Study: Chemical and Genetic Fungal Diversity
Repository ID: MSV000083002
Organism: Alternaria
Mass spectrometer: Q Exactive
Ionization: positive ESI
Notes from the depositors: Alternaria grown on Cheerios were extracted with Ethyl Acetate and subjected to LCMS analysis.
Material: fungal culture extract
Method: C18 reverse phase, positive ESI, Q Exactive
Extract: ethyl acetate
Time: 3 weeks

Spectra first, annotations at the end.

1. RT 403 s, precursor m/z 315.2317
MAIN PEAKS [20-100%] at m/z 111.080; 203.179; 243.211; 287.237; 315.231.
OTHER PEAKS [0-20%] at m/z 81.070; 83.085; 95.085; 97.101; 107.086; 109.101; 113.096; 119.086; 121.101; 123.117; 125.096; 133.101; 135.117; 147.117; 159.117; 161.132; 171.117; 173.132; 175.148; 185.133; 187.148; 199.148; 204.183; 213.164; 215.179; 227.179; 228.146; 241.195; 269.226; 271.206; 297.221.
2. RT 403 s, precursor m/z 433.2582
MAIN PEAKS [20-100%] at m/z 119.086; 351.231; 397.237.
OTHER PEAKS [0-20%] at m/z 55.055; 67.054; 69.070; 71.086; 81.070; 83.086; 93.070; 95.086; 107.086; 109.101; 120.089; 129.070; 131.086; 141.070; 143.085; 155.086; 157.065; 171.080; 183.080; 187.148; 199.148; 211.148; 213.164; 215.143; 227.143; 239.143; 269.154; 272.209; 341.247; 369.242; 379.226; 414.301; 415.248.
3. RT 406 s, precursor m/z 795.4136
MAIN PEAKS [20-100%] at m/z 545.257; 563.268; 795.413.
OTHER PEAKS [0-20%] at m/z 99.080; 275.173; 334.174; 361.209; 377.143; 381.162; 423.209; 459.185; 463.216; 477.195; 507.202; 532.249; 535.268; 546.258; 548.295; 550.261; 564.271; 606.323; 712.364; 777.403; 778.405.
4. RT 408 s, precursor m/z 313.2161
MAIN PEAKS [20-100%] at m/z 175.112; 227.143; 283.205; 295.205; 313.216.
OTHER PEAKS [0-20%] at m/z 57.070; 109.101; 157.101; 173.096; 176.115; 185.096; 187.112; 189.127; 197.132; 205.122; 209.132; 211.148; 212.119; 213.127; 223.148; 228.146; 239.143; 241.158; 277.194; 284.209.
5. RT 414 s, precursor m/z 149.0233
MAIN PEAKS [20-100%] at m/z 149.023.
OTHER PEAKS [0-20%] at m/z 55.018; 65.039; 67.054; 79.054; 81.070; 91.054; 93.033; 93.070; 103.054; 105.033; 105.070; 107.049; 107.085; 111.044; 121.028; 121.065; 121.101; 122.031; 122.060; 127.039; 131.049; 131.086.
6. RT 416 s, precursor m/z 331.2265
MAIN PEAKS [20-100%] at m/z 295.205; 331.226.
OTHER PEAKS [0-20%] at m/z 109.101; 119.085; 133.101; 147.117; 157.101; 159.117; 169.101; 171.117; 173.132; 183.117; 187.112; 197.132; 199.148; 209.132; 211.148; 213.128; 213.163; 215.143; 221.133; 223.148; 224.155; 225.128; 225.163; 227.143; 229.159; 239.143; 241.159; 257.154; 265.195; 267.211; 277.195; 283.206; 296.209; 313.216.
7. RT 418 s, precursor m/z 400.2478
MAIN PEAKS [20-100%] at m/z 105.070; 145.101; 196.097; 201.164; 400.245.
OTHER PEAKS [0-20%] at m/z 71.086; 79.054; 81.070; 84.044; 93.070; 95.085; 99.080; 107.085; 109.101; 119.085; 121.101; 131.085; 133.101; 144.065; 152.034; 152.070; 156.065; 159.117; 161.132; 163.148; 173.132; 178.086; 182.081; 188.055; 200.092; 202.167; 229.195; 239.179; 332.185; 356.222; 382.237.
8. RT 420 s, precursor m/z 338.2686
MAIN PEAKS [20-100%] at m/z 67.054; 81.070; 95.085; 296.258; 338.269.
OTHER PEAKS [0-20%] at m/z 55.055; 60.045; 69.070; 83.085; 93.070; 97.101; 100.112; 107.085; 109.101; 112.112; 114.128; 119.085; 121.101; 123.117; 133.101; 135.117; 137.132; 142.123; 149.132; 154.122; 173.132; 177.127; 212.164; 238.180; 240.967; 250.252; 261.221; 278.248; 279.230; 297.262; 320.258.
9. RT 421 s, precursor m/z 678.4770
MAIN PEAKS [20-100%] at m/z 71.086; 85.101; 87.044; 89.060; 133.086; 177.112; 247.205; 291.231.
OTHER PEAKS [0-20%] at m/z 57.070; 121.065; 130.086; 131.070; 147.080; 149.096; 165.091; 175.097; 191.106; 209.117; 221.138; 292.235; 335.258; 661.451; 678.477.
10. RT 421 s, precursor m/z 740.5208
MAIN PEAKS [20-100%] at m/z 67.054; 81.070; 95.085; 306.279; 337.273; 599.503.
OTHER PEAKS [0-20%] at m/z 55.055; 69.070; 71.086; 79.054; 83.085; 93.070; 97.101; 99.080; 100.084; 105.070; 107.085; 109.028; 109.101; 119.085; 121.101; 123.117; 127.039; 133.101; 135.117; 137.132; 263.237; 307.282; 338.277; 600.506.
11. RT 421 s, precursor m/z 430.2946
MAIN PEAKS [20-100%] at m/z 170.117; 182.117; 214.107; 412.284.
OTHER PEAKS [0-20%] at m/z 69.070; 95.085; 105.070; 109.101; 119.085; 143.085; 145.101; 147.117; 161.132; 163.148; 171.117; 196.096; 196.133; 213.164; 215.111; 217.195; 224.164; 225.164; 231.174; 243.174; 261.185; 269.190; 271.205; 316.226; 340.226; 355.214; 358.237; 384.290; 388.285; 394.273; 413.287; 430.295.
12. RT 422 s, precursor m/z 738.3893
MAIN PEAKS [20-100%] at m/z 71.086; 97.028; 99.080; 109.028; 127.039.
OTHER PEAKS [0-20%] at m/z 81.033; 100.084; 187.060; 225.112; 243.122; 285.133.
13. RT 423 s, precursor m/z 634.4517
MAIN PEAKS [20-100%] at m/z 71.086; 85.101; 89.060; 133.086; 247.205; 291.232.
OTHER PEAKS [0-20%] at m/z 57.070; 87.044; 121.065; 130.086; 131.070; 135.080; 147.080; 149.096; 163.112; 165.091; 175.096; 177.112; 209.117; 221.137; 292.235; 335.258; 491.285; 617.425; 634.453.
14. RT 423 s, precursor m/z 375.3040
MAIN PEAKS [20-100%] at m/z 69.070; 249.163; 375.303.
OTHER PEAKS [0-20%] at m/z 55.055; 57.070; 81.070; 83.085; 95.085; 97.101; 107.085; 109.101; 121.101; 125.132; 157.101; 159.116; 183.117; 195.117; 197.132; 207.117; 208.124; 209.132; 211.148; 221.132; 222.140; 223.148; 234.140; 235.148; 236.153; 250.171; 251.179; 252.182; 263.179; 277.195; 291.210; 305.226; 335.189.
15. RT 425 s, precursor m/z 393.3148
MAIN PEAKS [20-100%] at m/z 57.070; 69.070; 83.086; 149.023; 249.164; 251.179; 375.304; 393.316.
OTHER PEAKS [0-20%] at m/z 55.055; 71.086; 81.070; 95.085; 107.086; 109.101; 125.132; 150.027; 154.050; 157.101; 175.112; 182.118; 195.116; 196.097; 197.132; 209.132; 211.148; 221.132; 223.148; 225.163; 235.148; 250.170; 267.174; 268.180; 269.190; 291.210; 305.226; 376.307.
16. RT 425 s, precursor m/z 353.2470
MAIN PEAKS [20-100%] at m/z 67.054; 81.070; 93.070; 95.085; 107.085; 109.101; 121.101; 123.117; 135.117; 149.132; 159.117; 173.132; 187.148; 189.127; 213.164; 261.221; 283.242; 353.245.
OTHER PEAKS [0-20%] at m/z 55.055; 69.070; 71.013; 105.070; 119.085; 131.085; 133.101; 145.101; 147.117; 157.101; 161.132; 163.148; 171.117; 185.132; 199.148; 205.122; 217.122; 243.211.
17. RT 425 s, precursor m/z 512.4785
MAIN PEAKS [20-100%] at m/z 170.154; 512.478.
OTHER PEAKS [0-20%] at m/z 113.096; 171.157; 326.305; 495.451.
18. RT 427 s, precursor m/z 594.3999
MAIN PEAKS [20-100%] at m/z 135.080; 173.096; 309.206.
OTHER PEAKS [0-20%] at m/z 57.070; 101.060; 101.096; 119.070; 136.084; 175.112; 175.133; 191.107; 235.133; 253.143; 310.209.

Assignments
1 (315.2317): Ion formula C21H31O2+; adduct and structure open.
Annotated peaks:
- 81.070 C6H9+
- 83.085 C6H11+
- 95.085 C7H11+
- 97.101 C7H13+
- 107.086 C8H11+
- 109.101 C8H13+
- 111.080 C7H11O+
- 113.096 C7H13O+
- 119.086 C9H11+
- 123.117 C9H15+
- 125.096 C8H13O+
- 133.101 C10H13+
- 135.117 C10H15+
- 147.117 C11H15+
- 159.117 C12H15+
- 161.132 C12H17+
- 171.117 C13H15+
- 173.132 C13H17+
- 175.148 C13H19+
- 185.133 C14H17+
- 187.148 C14H19+
- 199.148 C15H19+
- 203.179 C15H23+
- 213.164 C16H21+
- 215.179 C16H23+
- 227.179 C17H23+
- 241.195 C18H25+
- 243.211 C18H27+
- 269.226 C20H29+
- 271.206 C19H27O+
- 287.237 C20H31O+
- 297.221 C21H29O+
- 315.231 C21H31O2+ precursor
2 (433.2582): Ion formula C25H37O6+; adduct and structure open. Confidence 0.94.
Annotated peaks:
- 55.055 C4H7+
- 67.054 C5H7+
- 69.070 C5H9+
- 71.086 C5H11+
- 81.070 C6H9+
- 83.086 C6H11+
- 93.070 C7H9+
- 95.086 C7H11+
- 107.086 C8H11+
- 109.101 C8H13+
- 119.086 C9H11+
- 129.070 C10H9+
- 131.086 C10H11+
- 141.070 C11H9+
- 143.085 C11H11+
- 155.086 C12H11+
- 157.065 C11H9O+
- 171.080 C12H11O+
- 183.080 C13H11O+
- 187.148 C14H19+
- 199.148 C15H19+
- 211.148 C16H19+
- 213.164 C16H21+
- 215.143 C15H19O+
- 227.143 C16H19O+
- 239.143 C17H19O+
- 269.154 C18H21O2+
- 341.247 C23H33O2+
- 351.231 C24H31O2+
- 369.242 C24H33O3+
- 379.226 C25H31O3+
- 397.237 C25H33O4+
- 415.248 C25H35O5+
3 (795.4136): Unknown.
4 (313.2161): Ion formula C21H29O2+; adduct and structure open.
Annotated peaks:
- 173.096 C12H13O+
- 175.112 C12H15O+
- 185.096 C13H13O+
- 187.112 C13H15O+
- 189.127 C13H17O+
- 205.122 C13H17O2+
- 211.148 C16H19+
- 213.127 C15H17O+
- 223.148 C17H19+
- 227.143 C16H19O+
- 239.143 C17H19O+
- 241.158 C17H21O+
- 277.194 C21H25+
- 283.205 C20H27O+
- 295.205 C21H27O+
- 313.216 C21H29O2+ precursor
5 (149.0233): Ion formula C8H5O3+; adduct and structure open.
Annotated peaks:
- 65.039 C5H5+
- 93.033 C6H5O+
- 105.033 C7H5O+
- 121.028 C7H5O2+
- 149.023 C8H5O3+ precursor
6 (331.2265): C21H31O3+; most likely C21H30O3 as [M+H]+. No structure assigned.
Annotated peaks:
- 109.101 C8H13+
- 119.085 C9H11+
- 133.101 C10H13+
- 147.117 C11H15+
- 157.101 C12H13+
- 159.117 C12H15+
- 169.101 C13H13+
- 171.117 C13H15+
- 173.132 C13H17+
- 183.117 C14H15+
- 187.112 C13H15O+
- 197.132 C15H17+
- 199.148 C15H19+
- 211.148 C16H19+
- 213.128 C15H17O+
- 213.163 C16H21+
- 215.143 C15H19O+
- 224.155 C17H20+•
- 225.163 C17H21+
- 227.143 C16H19O+
- 229.159 C16H21O+
- 241.159 C17H21O+
- 257.154 C17H21O2+
- 265.195 C20H25+
- 267.211 C20H27+
- 277.195 C21H25+
- 283.206 C20H27O+
- 295.205 C21H27O+
- 313.216 C21H29O2+
- 331.226 C21H31O3+ precursor
7 (400.2478): C24H33NO4, [M+H]+: Altersetin or an isomer (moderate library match). CC=CC=CC1C=CC2CC(C)CCC2C1(C)C(O)=C1C(=O)C(C(C)O)N=C1O Alternative with the same formula: CC=CC=CC1C=CC2CC(C)CCC2C1(C)C(=O)c1c(O)[nH]c(C(C)O)c1O.
Annotated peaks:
- 79.054 C6H7+
- 81.070 C6H9+
- 84.044 C4H6NO+
- 93.070 C7H9+
- 95.085 C7H11+
- 105.070 C8H9+
- 107.085 C8H11+
- 109.101 C8H13+
- 119.085 C9H11+
- 131.085 C10H11+
- 133.101 C10H13+
- 145.101 C11H13+
- 152.034 C7H6NO3+
- 152.070 C8H10NO2+
- 156.065 C7H10NO3+
- 159.117 C12H15+
- 161.132 C12H17+
- 163.148 C12H19+
- 173.132 C13H17+
- 178.086 C10H12NO2+
- 182.081 C9H12NO3+
- 196.097 C10H14NO3+
- 201.164 C15H21+
- 332.185 C19H26NO4+
- 382.237 C24H32NO3+
- 400.245 C24H34NO4+ precursor
8 (338.2686): Ion formula C20H36NO3+; adduct and structure open. Confidence 1.00.
Annotated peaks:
- 55.055 C4H7+
- 60.045 C2H6NO+
- 67.054 C5H7+
- 69.070 C5H9+
- 81.070 C6H9+
- 83.085 C6H11+
- 93.070 C7H9+
- 95.085 C7H11+
- 97.101 C7H13+
- 100.112 C6H14N+
- 107.085 C8H11+
- 109.101 C8H13+
- 112.112 C7H14N+
- 114.128 C7H16N+
- 119.085 C9H11+
- 123.117 C9H15+
- 133.101 C10H13+
- 135.117 C10H15+
- 137.132 C10H17+
- 142.123 C8H16NO+
- 149.132 C11H17+
- 154.122 C9H16NO+
- 173.132 C13H17+
- 177.127 C12H17O+
- 212.164 C12H22NO2+
- 238.180 C14H24NO2+
- 250.252 C17H32N+
- 261.221 C18H29O+
- 278.248 C18H32NO+
- 296.258 C18H34NO2+
- 320.258 C20H34NO2+
- 338.269 C20H36NO3+ precursor
9 (678.4770): Ion formula C35H68NO11+; adduct and structure open.
Annotated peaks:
- 57.070 C4H9+
- 71.086 C5H11+
- 85.101 C6H13+
- 87.044 C4H7O2+
- 89.060 C4H9O2+
- 121.065 C8H9O+
- 131.070 C6H11O3+
- 133.086 C6H13O3+
- 147.080 C10H11O+
- 149.096 C10H13O+
- 165.091 C10H13O2+
- 175.097 C8H15O4+
- 177.112 C8H17O4+
- 247.205 C17H27O+
- 291.231 C19H31O2+
- 335.258 C21H35O3+
- 661.451 C35H65O11+
- 678.477 C35H68NO11+ precursor
10 (740.5208): [M+H]+ of PE 36:4, C41H74NO8P (rule-based lipid annotation). Only the total of carbons and double bonds is known.
Annotated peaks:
- 55.055 C4H7+
- 67.054 C5H7+
- 69.070 C5H9+
- 71.086 C5H11+
- 79.054 C6H7+
- 81.070 C6H9+
- 83.085 C6H11+
- 93.070 C7H9+
- 95.085 C7H11+
- 97.101 C7H13+
- 99.080 C6H11O+
- 107.085 C8H11+
- 109.028 C6H5O2+
- 109.101 C8H13+
- 123.117 C9H15+
- 133.101 C10H13+
- 135.117 C10H15+
- 263.237 C18H31O+
- 306.279 C20H36NO+
- 337.273 C21H37O3+
- 599.503 C39H67O4+
11 (430.2946): C26H39NO4, [M+H]+, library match (level 2). SMILES CCC(C)c1c(O)c(C(=O)C2C3C(C)CC(C)CC3C=CC2C2(C)OC2C)c(O)n1C.
Annotated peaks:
- 69.070 C5H9+
- 95.085 C7H11+
- 105.070 C8H9+
- 109.101 C8H13+
- 119.085 C9H11+
- 143.085 C11H11+
- 145.101 C11H13+
- 147.117 C11H15+
- 161.132 C12H17+
- 163.148 C12H19+
- 170.117 C9H16NO2+
- 171.117 C13H15+
- 182.117 C10H16NO2+
- 196.096 C10H14NO3+
- 196.133 C11H18NO2+
- 213.164 C16H21+
- 214.107 C10H16NO4+
- 217.195 C16H25+
- 224.164 C13H22NO2+
- 225.164 C17H21+
- 231.174 C16H23O+
- 243.174 C17H23O+
- 261.185 C17H25O2+
- 316.226 C20H30NO2+
- 340.226 C22H30NO2+
- 358.237 C22H32NO3+
- 384.290 C25H38NO2+
- 388.285 C24H38NO3+
- 394.273 C26H36NO2+
- 412.284 C26H38NO3+
- 430.295 C26H40NO4+ precursor
12 (738.3893): C34H60NO16+; most likely C34H56O16 as [M+NH4]+. No structure assigned. Class: Saccharolipids.
Annotated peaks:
- 71.086 C5H11+
- 81.033 C5H5O+
- 97.028 C5H5O2+
- 99.080 C6H11O+
- 109.028 C6H5O2+
- 127.039 C6H7O3+
- 187.060 C8H11O5+
- 243.122 C12H19O5+
- 285.133 C14H21O6+
13 (634.4517): [M+NH4]+ of Nonoxynol-9 (C33H60O10); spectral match. CCCCCCCCCc1ccc(OCCOCCOCCOCCOCCOCCOCCOCCOCCO)cc1.
Annotated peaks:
- 57.070 C4H9+
- 71.086 C5H11+
- 85.101 C6H13+
- 87.044 C4H7O2+
- 89.060 C4H9O2+
- 121.065 C8H9O+
- 131.070 C6H11O3+
- 133.086 C6H13O3+
- 135.080 C9H11O+
- 147.080 C10H11O+
- 149.096 C10H13O+
- 163.112 C11H15O+
- 165.091 C10H13O2+
- 175.096 C8H15O4+
- 177.112 C8H17O4+
- 209.117 C12H17O3+
- 221.137 C10H21O5+
- 247.205 C17H27O+
- 291.232 C19H31O2+
- 335.258 C21H35O3+
- 491.285 C24H43O10+
- 617.425 C33H61O10+
- 634.453 C33H64NO10+ precursor
14 (375.3040): Ion formula C28H39+; adduct and structure open.
Annotated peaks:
- 55.055 C4H7+
- 57.070 C4H9+
- 69.070 C5H9+
- 81.070 C6H9+
- 83.085 C6H11+
- 95.085 C7H11+
- 109.101 C8H13+
- 157.101 C12H13+
- 183.117 C14H15+
- 195.117 C15H15+
- 197.132 C15H17+
- 207.117 C16H15+
- 209.132 C16H17+
- 211.148 C16H19+
- 221.132 C17H17+
- 223.148 C17H19+
- 235.148 C18H19+
- 249.163 C19H21+
- 250.171 C19H22+•
- 251.179 C19H23+
- 263.179 C20H23+
- 277.195 C21H25+
- 291.210 C22H27+
- 305.226 C23H29+
- 375.303 C28H39+ precursor
15 (393.3148): Ion formula C28H41O+; adduct and structure open. Class: Steroids and steroid derivatives.
Annotated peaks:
- 55.055 C4H7+
- 57.070 C4H9+
- 69.070 C5H9+
- 71.086 C5H11+
- 81.070 C6H9+
- 83.086 C6H11+
- 95.085 C7H11+
- 107.086 C8H11+
- 109.101 C8H13+
- 125.132 C9H17+
- 157.101 C12H13+
- 175.112 C12H15O+
- 195.116 C15H15+
- 197.132 C15H17+
- 209.132 C16H17+
- 211.148 C16H19+
- 221.132 C17H17+
- 223.148 C17H19+
- 225.163 C17H21+
- 235.148 C18H19+
- 249.164 C19H21+
- 251.179 C19H23+
- 267.174 C19H23O+
- 269.190 C19H25O+
- 291.210 C22H27+
- 305.226 C23H29+
- 375.304 C28H39+
- 393.316 C28H41O+ precursor
16 (353.2470): Unknown.
17 (512.4785): Best ion formula, uncertain: C30H62N3O3+.
Annotated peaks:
- 113.096 C7H13O+
- 170.154 C10H20NO+
- 326.305 C20H40NO2+
- 512.478 C30H62N3O3+ precursor
18 (594.3999): C33H56NO8+; most likely C33H52O8 as [M+NH4]+. No structure assigned. Confidence 0.99.
Ranked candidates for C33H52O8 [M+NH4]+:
- 21% CCCCOCCOCC(O)COc1ccc(C(C)(C)c2ccc(OCC(O)COCCOCCCC)cc2)cc1 (in silico)
- 79% none of these
Annotated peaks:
- 101.060 C5H9O2+
- 101.096 C6H13O+
- 119.070 C5H11O3+
- 135.080 C9H11O+
- 173.096 C12H13O+
- 175.112 C12H15O+
- 175.133 C9H19O3+
- 191.107 C12H15O2+
- 235.133 C14H19O3+
- 253.143 C14H21O4+
- 309.206 C18H29O4+
